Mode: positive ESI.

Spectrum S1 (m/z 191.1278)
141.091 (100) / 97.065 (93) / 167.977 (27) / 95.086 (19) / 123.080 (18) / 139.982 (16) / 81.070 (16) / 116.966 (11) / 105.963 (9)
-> C9H19O4+; most likely C9H18O4 as [M+H]+. No structure assigned. Retention 1.7 min.
Assigned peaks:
- 81.070 C6H9+
- 95.086 C7H11+ (loss of C2H8O4)
- 97.065 C6H9O+ (loss of C3H10O3)
- 123.080 C8H11O+ (loss of CH8O3)
- 141.091 C8H13O2+ (loss of CH6O2)

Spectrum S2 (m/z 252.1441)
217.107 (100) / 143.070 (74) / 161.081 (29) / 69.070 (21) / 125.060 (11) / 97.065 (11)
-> Composition C10H22NO6+; not identified further. Retention 1.6 min.
Assigned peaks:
- 69.070 C5H9+
- 97.065 C6H9O+
- 125.060 C7H9O2+
- 143.070 C7H11O3+
- 161.081 C7H13O4+ (loss of C3H9NO2)
- 217.107 C10H17O5+ (loss of H2O + NH3)

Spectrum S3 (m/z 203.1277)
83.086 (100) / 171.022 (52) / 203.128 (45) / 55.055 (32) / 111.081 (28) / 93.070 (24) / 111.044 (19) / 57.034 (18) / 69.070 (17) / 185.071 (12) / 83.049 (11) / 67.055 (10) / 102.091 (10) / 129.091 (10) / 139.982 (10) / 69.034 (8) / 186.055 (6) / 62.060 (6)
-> Composition C10H19O4+; not identified further. Retention 1.7 min.
Candidates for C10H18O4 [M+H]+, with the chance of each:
- C=CCCCCC(=O)OCC(O)CO (in silico) 10%
- none of these 90%
Assigned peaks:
- 55.055 C4H7+
- 57.034 C3H5O+
- 67.055 C5H7+
- 69.034 C4H5O+
- 69.070 C5H9+
- 83.049 C5H7O+
- 83.086 C6H11+
- 93.070 C7H9+
- 111.044 C6H7O2+ (loss of C4H12O2)
- 111.081 C7H11O+ (loss of C3H8O3)
- 129.091 C7H13O2+ (loss of C3H6O2)
- 203.128 C10H19O4+ precursor

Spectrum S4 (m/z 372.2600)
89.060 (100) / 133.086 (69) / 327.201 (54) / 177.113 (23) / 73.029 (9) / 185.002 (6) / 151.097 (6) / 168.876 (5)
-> C16H38NO8+; most likely C16H34O8 as [M+NH4]+. No structure assigned. Retention 1.6 min.
Candidates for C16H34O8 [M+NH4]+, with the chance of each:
- CCOCCOCCOCCOCCOCCOCCOCCO 20%
- none of these 80%
Assigned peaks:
- 73.029 C3H5O2+
- 89.060 C4H9O2+
- 133.086 C6H13O3+
- 151.097 C6H15O4+
- 177.113 C8H17O4+
- 327.201 C14H31O8+ (loss of C2H7N)

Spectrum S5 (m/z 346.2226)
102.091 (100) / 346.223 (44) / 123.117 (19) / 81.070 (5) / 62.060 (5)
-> C17H32NO6+; most likely C17H31NO6 as [M+H]+. No structure assigned. Retention 1.2 min.
Candidates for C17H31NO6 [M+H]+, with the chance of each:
- CC1(C)CC(OC(=O)CCC(=O)OCCO)CC(C)(C)N1CCO (in silico) 16%
- CC1(C)CC(OCCOC(=O)CCC(=O)O)CC(C)(C)N1CCO (in silico) 5%
- none of these 79%
Assigned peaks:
- 62.060 C2H8NO+
- 81.070 C6H9+
- 102.091 C5H12NO+
- 123.117 C9H15+
- 346.223 C17H32NO6+ precursor

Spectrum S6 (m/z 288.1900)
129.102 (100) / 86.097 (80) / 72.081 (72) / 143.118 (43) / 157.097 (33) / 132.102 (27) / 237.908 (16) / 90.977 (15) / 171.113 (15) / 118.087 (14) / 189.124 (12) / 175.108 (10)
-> C13H26N3O4+; most likely C13H25N3O4 as [M+H]+. No structure assigned. Likely class: Carboxylic acids and derivatives. Retention 1.7 min.
Candidates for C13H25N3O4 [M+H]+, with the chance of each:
- Gly-Val-Leu, CC(C)CC(NC(=O)C(NC(=O)CN)C(C)C)C(=O)O 32%
- Gly-Val-Ile, CCC(C)C(NC(=O)C(NC(=O)CN)C(C)C)C(=O)O 7%
- none of these 61%
Assigned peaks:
- 72.081 C4H10N+
- 86.097 C5H12N+
- 118.087 C5H12NO2+
- 129.102 C6H13N2O+
- 132.102 C6H14NO2+
- 143.118 C7H15N2O+
- 157.097 C7H13N2O2+
- 171.113 C8H15N2O2+
- 175.108 C7H15N2O3+
- 189.124 C8H17N2O3+ (loss of C5H9NO)

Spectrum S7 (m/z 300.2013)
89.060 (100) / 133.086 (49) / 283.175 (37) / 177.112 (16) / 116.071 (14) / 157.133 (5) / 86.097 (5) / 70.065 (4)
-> C12H26O7, seen as [M+NH4]+; assigned to Hexaethylene glycol, OCCOCCOCCOCCOCCOCCO. Retention 1.5 min.
Candidates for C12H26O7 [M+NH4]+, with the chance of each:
- Hexaethylene glycol, OCCOCCOCCOCCOCCOCCO 93%
- none of these 7%
Assigned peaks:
- 89.060 C4H9O2+ from *CCOCCO
- 133.086 C6H13O3+ from *CCOCCOCCO
- 283.175 C12H27O7+ (loss of NH3)

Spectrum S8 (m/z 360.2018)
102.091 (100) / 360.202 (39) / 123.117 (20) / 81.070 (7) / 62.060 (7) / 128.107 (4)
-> C17H30NO7+; most likely C17H29NO7 as [M+H]+. No structure assigned. Retention 1.3 min.
Candidates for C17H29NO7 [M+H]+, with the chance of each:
- CC1(C)CC(OC(=O)CC(CC(=O)O)C(=O)O)CC(C)(C)N1CCO (in silico) 13%
- none of these 87%
Assigned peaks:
- 62.060 C2H8NO+
- 81.070 C6H9+
- 102.091 C5H12NO+
- 123.117 C9H15+
- 128.107 C7H14NO+
- 360.202 C17H30NO7+ precursor

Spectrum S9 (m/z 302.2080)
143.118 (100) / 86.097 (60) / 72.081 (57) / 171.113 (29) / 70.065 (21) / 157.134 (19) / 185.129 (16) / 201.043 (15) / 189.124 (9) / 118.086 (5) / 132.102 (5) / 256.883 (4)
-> C14H28N3O4+; most likely C14H27N3O4 as [M+H]+. No structure assigned. Retention 1.7 min.
Candidates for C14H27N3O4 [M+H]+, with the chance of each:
- Ala-Val-Ile, CCC(C)C(NC(=O)C(NC(=O)C(C)N)C(C)C)C(=O)O 17%
- Ala-Val-Leu, CC(C)CC(NC(=O)C(NC(=O)C(C)N)C(C)C)C(=O)O 12%
- none of these 71%
Assigned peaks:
- 70.065 C4H8N+
- 72.081 C4H10N+
- 86.097 C5H12N+
- 118.086 C5H12NO2+
- 132.102 C6H14NO2+
- 143.118 C7H15N2O+
- 157.134 C8H17N2O+
- 171.113 C8H15N2O2+
- 185.129 C9H17N2O2+
- 189.124 C8H17N2O3+

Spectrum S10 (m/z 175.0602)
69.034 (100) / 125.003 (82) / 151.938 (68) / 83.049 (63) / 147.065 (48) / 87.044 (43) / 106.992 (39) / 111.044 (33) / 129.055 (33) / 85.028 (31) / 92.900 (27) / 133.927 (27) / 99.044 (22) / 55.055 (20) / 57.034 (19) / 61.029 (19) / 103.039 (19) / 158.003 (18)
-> Composition C7H11O5+; not identified further. Retention 1.2 min.
Candidates, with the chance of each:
- O=COC1COC2C(O)COC12 as [M+H]+ 29%
- O=COC(CO)C1OCC(O)C1O as [M+H-H2O]+ 6%
- [2-(3,4-dihydroxyoxolan-2-yl)-2-hydroxyethyl] formate, O=COCC(O)C1OCC(O)C1O as [M+H-H2O]+ 3%
- none of these 62%
Assigned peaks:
- 55.055 C4H7+
- 57.034 C3H5O+
- 61.029 C2H5O2+
- 69.034 C4H5O+
- 83.049 C5H7O+ (loss of C2H4O4)
- 85.028 C4H5O2+ (loss of C3H6O3)
- 87.044 C4H7O2+ (loss of C3H4O3)
- 99.044 C5H7O2+ (loss of C2H4O3)
- 103.039 C4H7O3+ (loss of C3H4O2)
- 111.044 C6H7O2+ (loss of CH2O2 + H2O)
- 129.055 C6H9O3+ (loss of CH2O2)
- 147.065 C6H11O4+ (loss of CO)

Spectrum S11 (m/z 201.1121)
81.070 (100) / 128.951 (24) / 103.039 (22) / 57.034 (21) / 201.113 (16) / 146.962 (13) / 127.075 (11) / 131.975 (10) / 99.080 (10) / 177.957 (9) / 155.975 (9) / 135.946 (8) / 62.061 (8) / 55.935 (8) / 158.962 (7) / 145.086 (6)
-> Composition C10H17O4+; not identified further. Retention 1.6 min.
Assigned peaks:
- 57.034 C3H5O+
- 81.070 C6H9+
- 99.080 C6H11O+
- 103.039 C4H7O3+ (loss of C6H10O)
- 127.075 C7H11O2+ (loss of C3H6O2)
- 145.086 C7H13O3+ (loss of C3H4O)
- 201.113 C10H17O4+ precursor

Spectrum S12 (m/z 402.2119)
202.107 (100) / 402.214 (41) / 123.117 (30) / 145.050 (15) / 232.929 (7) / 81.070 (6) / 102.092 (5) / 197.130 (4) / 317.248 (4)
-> C19H32NO8+; most likely C19H31NO8 as [M+H]+. No structure assigned. Retention 1.5 min.
Candidates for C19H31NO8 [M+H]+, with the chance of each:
- CC1(C)CC(OC(=O)CCC(=O)O)CC(C)(C)N1CCOC(=O)CCC(=O)O (in silico) 22%
- none of these 78%
Assigned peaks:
- 81.070 C6H9+
- 102.092 C5H12NO+
- 123.117 C9H15+
- 145.050 C6H9O4+
- 202.107 C9H16NO4+
- 402.214 C19H32NO8+ precursor

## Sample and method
Source given for the study: environmental samples
Mass spectrometer: Q Exactive
Study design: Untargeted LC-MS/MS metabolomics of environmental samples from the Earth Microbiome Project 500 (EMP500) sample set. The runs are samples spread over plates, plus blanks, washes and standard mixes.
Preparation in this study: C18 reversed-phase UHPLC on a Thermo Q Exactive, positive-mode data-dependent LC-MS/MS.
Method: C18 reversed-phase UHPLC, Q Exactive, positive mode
Project: EMP 500 Metabolomics
Accession: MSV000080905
